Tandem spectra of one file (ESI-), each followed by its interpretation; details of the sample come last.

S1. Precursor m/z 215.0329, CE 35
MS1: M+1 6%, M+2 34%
large (20-100%): [59.0135 [C2H3O2-],71.0134 [C3H3O2-],78.9587 [O3P-],87.0084 [C3H3O3-],89.0240 [C3H5O3-],96.9690 [H2O4P-],116.9280,125.8728,140.0114]
small (0-20%): [74.1053,76.9806,85.8692,94.9247,100.9150,115.0030 [C4H3O4-],117.1176,126.8806,127.8449,152.9955 [C3H6O5P- loss of C2H6O2],161.0090,166.8856,215.0326 [C5H12O7P- (precursor)]]
Ion C5H12O7P-, likely [M-H]- of C5H13O7P; structure open. Retention 45 s.
Ranked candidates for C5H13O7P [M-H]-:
- 30% 2-C-Methylerythritol 4-phosphate, CC(O)(CO)C(O)COP(=O)(O)O
- 8% 1-hydroxy-pentane-3,4-diol-5-phosphate, O=P(O)(O)OCC(O)C(O)CCO
- 7% [2-hydroxy-3-(2-hydroxyethoxy)propyl] dihydrogen phosphate, O=P(O)(O)OCC(O)COCCO
- 5% 2,3-dihydroxypropyl 2-hydroxyethyl hydrogen phosphate, O=P(O)(OCCO)OCC(O)CO
- 50% none of these

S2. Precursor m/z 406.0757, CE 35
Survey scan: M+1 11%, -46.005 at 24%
large (20-100%): [78.9588 [O3P-],96.9693 [H2O4P-],259.0223 [C6H12O9P-]]
small (0-20%): [87.0084 [C3H3O3-],138.9798 [C2H4O5P-],168.9904 [C3H6O6P-],186.8652,199.0011 [C4H8O7P-],333.9320]
The ion is C11H21NO13P-. Retention 46 s.

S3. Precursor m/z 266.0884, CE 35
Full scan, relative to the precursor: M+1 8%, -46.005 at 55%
large (20-100%): [59.0135 [C2H3O2-],100.0401 [C4H6NO2-],101.0241 [C4H5O3-],119.0346 [C4H7O4-],219.8454]
small (0-20%): [58.0295 [C2H4NO-],71.0134 [C3H3O2-],74.9906,83.0134 [C4H3O2-],89.0242 [C3H5O3-],96.9691,107.9067,125.8728,134.0277,142.0502 [C6H8NO3-],169.9062,202.8864,239.9933]
The ion is C9H16NO8-. Class: Organooxygen compounds. Retention 50 s.

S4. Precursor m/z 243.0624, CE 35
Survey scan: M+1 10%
large (20-100%): [61.9881,122.8936,146.9607,153.0302 [C6H5N2O3- loss of C3H6O3],174.9556]
small (0-20%): [67.9374,78.9587,82.8888,118.9658,119.1149,140.0349 [C6H6NO3-],149.9990,150.0056,183.0404 [C7H7N2O4- loss of C2H4O2]]
The ion is C9H11N2O6-. Retention 70 s.

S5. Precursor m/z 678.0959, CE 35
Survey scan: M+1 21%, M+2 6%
large (20-100%): [78.9588 [O3P-],111.0197 [C4H3N2O2-],158.9250,272.9567 [C5H7O9P2-],282.0384 [C8H13NO8P-],384.9837,402.9948,678.0945 [C20H30N3O19P2- (precursor)]]
small (0-20%): [52.0772,96.9691 [H2O4P-],114.1151,156.9833,158.0238,176.9355,219.1990,305.0175 [C9H10N2O8P-],323.0288,354.0591 [C11H17NO10P-],428.1220 [C17H23N3O8P-],434.0246,455.7949,594.0584]
Ion C20H30N3O19P2-, likely [M-H]- of C20H31N3O19P2; structure open. Retention 79 s.
Ranked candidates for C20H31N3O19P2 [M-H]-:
- 52% UDP-N-acetylmuramic acid, CC(=O)NC1C(OP(=O)(O)OP(=O)(O)OCC2OC(n3ccc(=O)[nH]c3=O)C(O)C2O)OC(CO)C(O)C1OC(C)C(=O)O
- 7% CC(=O)NC1C(OP(=O)(O)OP(=O)(O)OCC2OC(n3ccc(=O)[nH]c3=O)C(O)C2O)OC(CO)C(O)C1OC(=O)CCO
- 41% none of these

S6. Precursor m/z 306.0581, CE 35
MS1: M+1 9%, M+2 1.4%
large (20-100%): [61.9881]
The ion is best explained as C9H12N3O9-. Retention 158 s.

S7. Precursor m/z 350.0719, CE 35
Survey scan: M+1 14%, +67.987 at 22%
large (20-100%): [61.9880,133.0156,134.1654,147.0088,150.0416 [C5H4N5O-],282.0845 [C10H12N5O5- loss of CHNaO2],320.7125]
small (0-20%): [75.8966,80.9147,105.0600,111.9784,123.9233]
The ion is C11H13N5NaO7-. Another ion of the same compound would help confirm this. Retention 216 s.

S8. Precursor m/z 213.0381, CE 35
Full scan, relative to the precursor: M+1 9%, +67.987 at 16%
large (20-100%): [127.0395 [C6H7O3- loss of CH3NaO3],145.0504 [C6H9O4- loss of CHNaO2]]
small (0-20%): [51.9735,101.8891,147.0157,194.7837]
Ion C7H10NaO6-, likely [M-H+HCOONa]- of C6H10O4; structure open. Another ion of the same compound would help confirm this. Retention 227 s.

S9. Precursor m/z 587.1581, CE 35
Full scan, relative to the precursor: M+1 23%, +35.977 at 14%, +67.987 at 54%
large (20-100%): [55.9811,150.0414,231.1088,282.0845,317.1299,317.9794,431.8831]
The ion is C20H24N10NaO10-. Another ion of the same compound would help confirm this. Retention 241 s.

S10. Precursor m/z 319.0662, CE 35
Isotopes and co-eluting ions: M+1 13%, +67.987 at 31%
large (20-100%): [61.9881,66.9321,135.0308 [C5H3N4O-],251.0785 [C10H11N4O4- loss of CHNaO2]]
small (0-20%): [54.8920,96.9819,176.9224,210.0139 [C5H5N3NaO5-],261.7352,302.1005,302.9843,313.0775]
The ion is C11H12N4NaO6-. Another ion of the same compound would help confirm this. Retention 250 s.

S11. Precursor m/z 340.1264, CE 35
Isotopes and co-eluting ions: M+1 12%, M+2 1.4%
large (20-100%): [162.0781 [C7H8N5-]]
small (0-20%): [56.9598,61.9880,73.0369,81.8681,146.9662,320.0966,329.0327]
The ion is C13H18N5O6-. Retention 354 s.
Ranked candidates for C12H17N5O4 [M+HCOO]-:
- 14% N6,N6-Dimethyladenosine, CN(C)c1ncnc2c1ncn2C1OC(CO)C(O)C1O
- 86% none of these

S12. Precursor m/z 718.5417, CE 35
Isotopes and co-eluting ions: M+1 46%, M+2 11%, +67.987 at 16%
large (20-100%): [253.2171 [C16H29O2-],255.2331 [C16H31O2-],283.2642 [C18H35O2-]]
small (0-20%): [78.9588 [O3P-],152.9955 [C3H6O5P-],254.2206,718.5350 [C39H77NO8P- (precursor)]]
Lipid: PE 16:0_18:0 (C39H78NO8P, [M-H]-). Retention 609 s.

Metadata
Sample origin: Vibrio cholerae
Instrument: Thermo Fusion Orbitrap
Method: rp neg
Material: bacterial cells
Strain: N16961 background
Sample: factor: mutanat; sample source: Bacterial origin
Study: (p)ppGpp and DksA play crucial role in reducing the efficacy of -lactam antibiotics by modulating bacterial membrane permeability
